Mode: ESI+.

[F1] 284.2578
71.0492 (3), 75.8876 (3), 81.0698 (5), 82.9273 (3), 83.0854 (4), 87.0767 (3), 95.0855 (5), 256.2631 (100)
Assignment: Composition C17H34NO2+; not identified further. Estimated probability 0.99. Elutes at 15.6 min.
Peaks: 256.2631 C16H34NO+; 95.0855 C7H11+; 81.0698 C6H9+

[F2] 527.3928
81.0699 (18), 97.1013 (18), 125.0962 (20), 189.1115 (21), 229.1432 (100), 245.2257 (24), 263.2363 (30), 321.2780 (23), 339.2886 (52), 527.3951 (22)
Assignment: Ion formula probably C30H55O7+. Estimated probability 0.88. Elutes at 16.1 min.
Peaks: 527.3951 C30H55O7+ precursor; 339.2886 C21H39O3+; 321.2780 C21H37O2+; 263.2363 C18H31O+; 245.2257 C18H29+; 229.1432 C12H21O4+; 189.1115 C9H17O4+; 125.0962 C8H13O+; 97.1013 C7H13+; 81.0699 C6H9+

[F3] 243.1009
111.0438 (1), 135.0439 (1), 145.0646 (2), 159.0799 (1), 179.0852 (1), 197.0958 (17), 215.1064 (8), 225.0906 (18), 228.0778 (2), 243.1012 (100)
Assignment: Composition C15H15O3+; not identified further. Estimated probability 1.00. Elutes at 14.3 min.
Peaks: 243.1012 C15H15O3+ precursor; 228.0778 C14H12O3+•; 225.0906 C15H13O2+; 215.1064 C14H15O2+; 197.0958 C14H13O+; 179.0852 C14H11+; 159.0799 C11H11O+; 145.0646 C10H9O+; 135.0439 C8H7O2+; 111.0438 C6H7O2+

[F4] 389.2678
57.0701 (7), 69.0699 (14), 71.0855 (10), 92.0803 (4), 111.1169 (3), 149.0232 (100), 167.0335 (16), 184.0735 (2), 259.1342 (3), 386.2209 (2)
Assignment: Composition C24H37O4+; not identified further. Likely class: Benzene and substituted derivatives. Estimated probability 1.00. Elutes at 15.8 min.
Peaks: 167.0335 C8H7O4+; 149.0232 C8H5O3+; 71.0855 C5H11+; 69.0699 C5H9+; 57.0701 C4H9+

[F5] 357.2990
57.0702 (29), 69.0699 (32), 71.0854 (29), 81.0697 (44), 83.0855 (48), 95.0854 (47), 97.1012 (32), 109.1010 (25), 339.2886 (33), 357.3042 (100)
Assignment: Level 3: C21H40O4 | [M+H]+ | MG 18:1 or isomer. The chain is known only by its carbons and double bonds. Elutes at 14.5 min.
Peaks: 339.2886 C21H39O3+; 109.1010 C8H13+; 97.1012 C7H13+; 95.0854 C7H11+; 83.0855 C6H11+; 81.0697 C6H9+; 71.0854 C5H11+; 69.0699 C5H9+; 57.0702 C4H9+

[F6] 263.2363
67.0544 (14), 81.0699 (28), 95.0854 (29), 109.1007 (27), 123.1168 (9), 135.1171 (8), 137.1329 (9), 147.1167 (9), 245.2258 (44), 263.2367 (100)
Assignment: Composition C18H31O+; not identified further. Estimated probability 1.00. Elutes at 15.0 min.
Peaks: 263.2367 C18H31O+ precursor; 245.2258 C18H29+; 147.1167 C11H15+; 137.1329 C10H17+; 135.1171 C10H15+; 123.1168 C9H15+; 109.1007 C8H13+; 95.0854 C7H11+; 81.0699 C6H9+; 67.0544 C5H7+

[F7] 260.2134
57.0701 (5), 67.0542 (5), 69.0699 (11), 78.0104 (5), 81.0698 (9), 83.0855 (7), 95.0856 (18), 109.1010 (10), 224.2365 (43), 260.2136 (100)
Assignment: Composition C15H31ClN+; not identified further. Estimated probability 0.96. Elutes at 15.1 min.
Peaks: 260.2136 C15H31ClN+ precursor; 224.2365 C15H30N+; 109.1010 C8H13+; 95.0856 C7H11+; 83.0855 C6H11+; 81.0698 C6H9+; 78.0104 C2H5ClN+; 69.0699 C5H9+; 67.0542 C5H7+; 57.0701 C4H9+

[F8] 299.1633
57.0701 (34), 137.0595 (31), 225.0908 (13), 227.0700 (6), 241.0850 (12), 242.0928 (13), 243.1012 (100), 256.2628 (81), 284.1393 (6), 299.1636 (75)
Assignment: Composition C19H23O3+; not identified further. Estimated probability 0.99. Elutes at 14.9 min.
Peaks: 299.1636 C19H23O3+ precursor; 243.1012 C15H15O3+; 242.0928 C15H14O3+•; 241.0850 C15H13O3+; 227.0700 C14H11O3+; 225.0908 C15H13O2+; 137.0595 C8H9O2+; 57.0701 C4H9+

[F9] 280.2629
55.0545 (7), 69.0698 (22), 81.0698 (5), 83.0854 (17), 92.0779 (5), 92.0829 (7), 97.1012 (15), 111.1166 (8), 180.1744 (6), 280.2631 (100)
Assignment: Ion formula probably C18H34NO+. Another ion of the same compound would help confirm this. Estimated probability 0.82. Elutes at 15.5 min.
Peaks: 280.2631 C18H34NO+ precursor; 180.1744 C12H22N+; 111.1166 C8H15+; 97.1012 C7H13+; 83.0854 C6H11+; 81.0698 C6H9+; 69.0698 C5H9+; 55.0545 C4H7+

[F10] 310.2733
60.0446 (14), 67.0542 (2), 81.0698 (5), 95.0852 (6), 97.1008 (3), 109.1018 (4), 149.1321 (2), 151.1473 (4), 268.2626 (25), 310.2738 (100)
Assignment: Composition C19H36NO2+; not identified further. Estimated probability 0.98. Elutes at 15.5 min.
Peaks: 310.2738 C19H36NO2+ precursor; 268.2626 C17H34NO+; 151.1473 C11H19+; 149.1321 C11H17+; 109.1018 C8H13+; 97.1008 C7H13+; 95.0852 C7H11+; 81.0698 C6H9+; 67.0542 C5H7+; 60.0446 C2H6NO+

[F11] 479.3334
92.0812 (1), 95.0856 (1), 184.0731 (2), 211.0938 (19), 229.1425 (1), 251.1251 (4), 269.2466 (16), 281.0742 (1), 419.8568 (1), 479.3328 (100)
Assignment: Ion C26H48NaO6+, likely [M+Na]+ of C26H48O6; structure open. Estimated probability 0.97. Elutes at 16.8 min.
Peaks: 479.3328 C26H48NaO6+ precursor; 269.2466 C17H33O2+; 251.1251 C12H20NaO4+; 229.1425 C12H21O4+; 211.0938 C9H16NaO4+; 184.0731 C9H12O4+•; 95.0856 C7H11+
Possible structures for C26H48O6 [M+Na]+ (probability): CCCCCCCCCCCCCC(=O)OCC(C)OC(=O)CCCCCCCC(=O)O (in silico): 15%; 9-(3-dodecanoyloxy-2,2-dimethylpropoxy)-9-oxononanoic acid, CCCCCCCCCCCC(=O)OCC(C)(C)COC(=O)CCCCCCCC(=O)O: 4%; other: 81%

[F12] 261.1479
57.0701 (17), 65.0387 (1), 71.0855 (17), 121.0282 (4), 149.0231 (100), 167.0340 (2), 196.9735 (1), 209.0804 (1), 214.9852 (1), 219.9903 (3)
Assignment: Composition C16H21O3+; not identified further. Estimated probability 1.00. Elutes at 17.8 min.
Peaks: 149.0231 C8H5O3+; 71.0855 C5H11+; 57.0701 C4H9+

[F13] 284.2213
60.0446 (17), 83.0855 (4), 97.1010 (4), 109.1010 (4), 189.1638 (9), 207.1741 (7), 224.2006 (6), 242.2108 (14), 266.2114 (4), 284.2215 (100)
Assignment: Composition C16H30NO3+; not identified further. Estimated probability 0.99. Elutes at 14.2 min.
Peaks: 284.2215 C16H30NO3+ precursor; 266.2114 C16H28NO2+; 242.2108 C14H28NO2+; 224.2006 C14H26NO+; 207.1741 C14H23O+; 189.1638 C14H21+; 109.1010 C8H13+; 97.1010 C7H13+; 83.0855 C6H11+; 60.0446 C2H6NO+

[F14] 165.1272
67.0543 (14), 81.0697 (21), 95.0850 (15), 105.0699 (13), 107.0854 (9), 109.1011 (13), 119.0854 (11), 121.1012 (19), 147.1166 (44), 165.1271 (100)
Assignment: Composition C11H17O+; not identified further. Likely class: Organooxygen compounds. Estimated probability 1.00. Elutes at 13.9 min.
Peaks: 165.1271 C11H17O+ precursor; 147.1166 C11H15+; 121.1012 C9H13+; 119.0854 C9H11+; 109.1011 C8H13+; 107.0854 C8H11+; 105.0699 C8H9+; 95.0850 C7H11+; 81.0697 C6H9+; 67.0543 C5H7+

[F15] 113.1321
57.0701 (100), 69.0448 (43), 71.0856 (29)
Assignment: Composition C8H17+; not identified further. Estimated probability 0.98. Elutes at 18.0 min.
Peaks: 71.0856 C5H11+; 57.0701 C4H9+

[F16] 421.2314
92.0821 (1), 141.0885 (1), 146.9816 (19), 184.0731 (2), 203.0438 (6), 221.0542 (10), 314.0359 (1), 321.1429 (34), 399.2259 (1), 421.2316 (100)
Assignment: Ion C18H39NaO7P+, likely [M+Na]+ of C18H39O7P; structure open. Likely class: Organic phosphoric acids and derivatives. Estimated probability 1.00. Elutes at 14.6 min.
Peaks: 421.2316 C18H39NaO7P+ precursor; 321.1429 C12H27NaO6P+; 221.0542 C6H15NaO5P+; 203.0438 C6H13NaO4P+; 146.9816 C2H5NaO4P+
Possible structures for C18H39O7P [M+Na]+ (probability): Tri(butoxyethyl)phosphate, CCCCOCCOP(=O)(OCCOCCCC)OCCOCCCC: 17%; other: 83%

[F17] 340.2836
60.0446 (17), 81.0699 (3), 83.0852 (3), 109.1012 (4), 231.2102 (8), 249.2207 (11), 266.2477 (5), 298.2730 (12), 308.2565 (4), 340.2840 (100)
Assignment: Composition C20H38NO3+; not identified further. Estimated probability 0.98. Elutes at 15.9 min.
Peaks: 340.2840 C20H38NO3+ precursor; 298.2730 C18H36NO2+; 266.2477 C17H32NO+; 249.2207 C17H29O+; 231.2102 C17H27+; 109.1012 C8H13+; 83.0852 C6H11+; 81.0699 C6H9+; 60.0446 C2H6NO+

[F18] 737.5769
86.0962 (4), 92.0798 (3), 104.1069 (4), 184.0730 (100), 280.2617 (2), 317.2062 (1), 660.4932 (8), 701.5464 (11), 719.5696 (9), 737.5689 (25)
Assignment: [M+NH4]+ of PC 31:0, C39H78NO8P. Estimated probability 0.93. Elutes at 17.7 min.
Peaks: 719.5696 C39H80N2O7P+; 660.4932 C36H71NO7P+; 184.0730 C5H15NO4P+

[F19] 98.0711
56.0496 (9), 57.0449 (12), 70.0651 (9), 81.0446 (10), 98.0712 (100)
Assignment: Composition C4H8N3+; not identified further. Estimated probability 1.00. Elutes at 17.6 min.
Peaks: 98.0712 C4H8N3+ precursor; 81.0446 C4H5N2+; 57.0449 C2H5N2+; 56.0496 C3H6N+

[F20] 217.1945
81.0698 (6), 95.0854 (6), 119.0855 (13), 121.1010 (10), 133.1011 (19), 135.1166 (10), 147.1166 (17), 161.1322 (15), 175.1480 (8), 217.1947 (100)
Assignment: Composition C16H25+; not identified further. Estimated probability 1.00. Elutes at 13.9 min.
Peaks: 217.1947 C16H25+ precursor; 175.1480 C13H19+; 161.1322 C12H17+; 147.1166 C11H15+; 135.1166 C10H15+; 133.1011 C10H13+; 121.1010 C9H13+; 119.0855 C9H11+; 95.0854 C7H11+; 81.0698 C6H9+

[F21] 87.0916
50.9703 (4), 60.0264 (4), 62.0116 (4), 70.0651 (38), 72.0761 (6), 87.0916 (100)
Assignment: Ion C4H11N2+, likely [M+H]+ of C4H10N2; structure open. Estimated probability 0.91. Elutes at 14.1 min.
Peaks: 87.0916 C4H11N2+ precursor; 70.0651 C4H8N+
Possible structures for C4H10N2 [M+H]+ (probability): 2-methylcyclopropane-1,1-diamine, CC1CC1(N)N: 13%; but-3-ene-2,2-diamine, C=CC(C)(N)N: 6%; 1-Aminopyrrolidine, NN1CCCC1: 5%; other: 76%

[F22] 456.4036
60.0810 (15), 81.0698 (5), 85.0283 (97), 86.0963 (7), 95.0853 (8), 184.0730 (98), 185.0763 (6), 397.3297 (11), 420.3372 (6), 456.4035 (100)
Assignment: Fragments are those of a acylcarnitine. Mass fits CAR 20:0, C27H53NO4, as [M+H]+. Elutes at 13.9 min.
Peaks: 456.4035 C27H54NO4+ precursor; 397.3297 C24H45O4+; 95.0853 C7H11+; 86.0963 C5H12N+; 85.0283 C4H5O2+; 81.0698 C6H9+; 60.0810 C3H10N+

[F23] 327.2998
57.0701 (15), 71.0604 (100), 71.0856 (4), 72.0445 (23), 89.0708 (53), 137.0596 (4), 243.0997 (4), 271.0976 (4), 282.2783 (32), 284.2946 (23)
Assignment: Ion C19H39N2O2+, likely [M+H]+ of C19H38N2O2; structure open. Estimated probability 0.92. Elutes at 15.4 min.
Peaks: 284.2946 C18H38NO+; 282.2783 C18H36NO+; 89.0708 C3H9N2O+; 72.0445 C3H6NO+; 71.0604 C3H7N2+; 57.0701 C4H9+
Possible structures for C19H38N2O2 [M+H]+ (probability): CCCCCCCCCCCCCCCC(=O)NCCNC=O (in silico): 7%; N-(3-amino-3-oxopropyl)hexadecanamide, CCCCCCCCCCCCCCCC(=O)NCCC(N)=O: 4%; other: 89%

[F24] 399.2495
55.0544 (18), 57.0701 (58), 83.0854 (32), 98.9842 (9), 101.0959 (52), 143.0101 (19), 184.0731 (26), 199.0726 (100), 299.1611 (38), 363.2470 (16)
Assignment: C18H39O7P, seen as [M+H]+; assigned to Tri(butoxyethyl)phosphate, CCCCOCCOP(=O)(OCCOCCCC)OCCOCCCC. Estimated probability 0.95. Elutes at 14.6 min.
Peaks: 299.1611 C12H28O6P+ (*OP(=O)(OCCOCCCC)OCCOCCCC); 199.0726 C6H16O5P+; 184.0731 C9H12O4+•; 143.0101 C2H8O5P+; 101.0959 C6H13O+ (*CCOCCCC); 98.9842 H4O4P+; 83.0854 C6H11+; 57.0701 C4H9+ (*CCCC); 55.0544 C4H7+
Possible structures for C18H39O7P [M+H]+ (probability): Tri(butoxyethyl)phosphate, CCCCOCCOP(=O)(OCCOCCCC)OCCOCCCC: 95%; other: 5%

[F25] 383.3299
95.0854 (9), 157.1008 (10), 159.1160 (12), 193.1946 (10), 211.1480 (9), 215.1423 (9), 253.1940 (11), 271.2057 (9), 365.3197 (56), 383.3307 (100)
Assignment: Composition C27H43O+; not identified further. Likely class: Steroids and steroid derivatives. Estimated probability 0.98. Elutes at 17.6 min.
Peaks: 383.3307 C27H43O+ precursor; 365.3197 C27H41+; 271.2057 C19H27O+; 253.1940 C19H25+; 215.1423 C15H19O+; 211.1480 C16H19+; 193.1946 C14H25+; 159.1160 C12H15+; 157.1008 C12H13+; 95.0854 C7H11+

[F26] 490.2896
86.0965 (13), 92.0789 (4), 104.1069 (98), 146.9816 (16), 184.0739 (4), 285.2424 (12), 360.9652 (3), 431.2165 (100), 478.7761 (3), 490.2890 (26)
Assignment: LPC 14:0, C22H46NO7P, [M+Na]+ (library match). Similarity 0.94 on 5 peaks. Elutes at 16.0 min.
Peaks: 490.2890 C22H46NNaO7P+ precursor; 431.2165 C19H37NaO7P+; 285.2424 C17H33O3+; 146.9816 C2H5NaO4P+; 104.1069 C5H14NO+; 86.0965 C5H12N+

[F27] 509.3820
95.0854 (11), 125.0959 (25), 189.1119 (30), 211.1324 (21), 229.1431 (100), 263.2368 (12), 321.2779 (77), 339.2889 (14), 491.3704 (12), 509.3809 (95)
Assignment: Ion C30H53O6+, likely [M+H]+ of C30H52O6; structure open. Estimated probability 0.84. Elutes at 16.1 min.
Peaks: 509.3809 C30H53O6+ precursor; 491.3704 C30H51O5+; 339.2889 C21H39O3+; 321.2779 C21H37O2+; 263.2368 C18H31O+; 229.1431 C12H21O4+; 211.1324 C12H19O3+; 189.1119 C9H17O4+; 125.0959 C8H13O+; 95.0854 C7H11+
Possible structures for C30H52O6 [M+H]+ (probability): CCCCCC=CCC=CCCCCCCCC(=O)OCCCOC(=O)CCCCCCCC(=O)O (in silico): 13%; other: 87%

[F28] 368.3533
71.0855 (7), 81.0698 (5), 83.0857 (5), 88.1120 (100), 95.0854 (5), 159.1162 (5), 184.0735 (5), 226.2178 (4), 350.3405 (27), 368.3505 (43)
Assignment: Ion C23H46NO2+, likely [M+H]+ of C23H45NO2; structure open. Estimated probability 0.91. Elutes at 16.0 min.
Peaks: 368.3505 C23H46NO2+ precursor; 350.3405 C23H44NO+; 159.1162 C12H15+; 95.0854 C7H11+; 88.1120 C5H14N+; 83.0857 C6H11+; 81.0698 C6H9+; 71.0855 C5H11+

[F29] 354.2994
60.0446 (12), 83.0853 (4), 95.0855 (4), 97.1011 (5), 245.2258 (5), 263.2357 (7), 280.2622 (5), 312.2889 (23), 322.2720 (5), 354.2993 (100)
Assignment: Composition C21H40NO3+; not identified further. Estimated probability 0.99. Elutes at 16.5 min.
Peaks: 354.2993 C21H40NO3+ precursor; 312.2889 C19H38NO2+; 280.2622 C18H34NO+; 263.2357 C18H31O+; 245.2258 C18H29+; 97.1011 C7H13+; 95.0855 C7H11+; 83.0853 C6H11+; 60.0446 C2H6NO+

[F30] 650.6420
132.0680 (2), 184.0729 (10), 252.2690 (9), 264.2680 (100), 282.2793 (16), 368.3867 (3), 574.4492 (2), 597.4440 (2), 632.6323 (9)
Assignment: ceramide; Cer 18:1;O2/24:0; C42H83NO3; [M+H]+. Elutes at 17.6 min.
Peaks: 632.6323 C42H82NO2+; 282.2793 C18H36NO+; 264.2680 C18H34N+; 252.2690 C17H34N+

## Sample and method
Organism or sample type: Homo sapiens
This injection: material: serum (reference material SRM 971); method: LC-MS/MS positive, data-dependent MS2 setting IE2
Project: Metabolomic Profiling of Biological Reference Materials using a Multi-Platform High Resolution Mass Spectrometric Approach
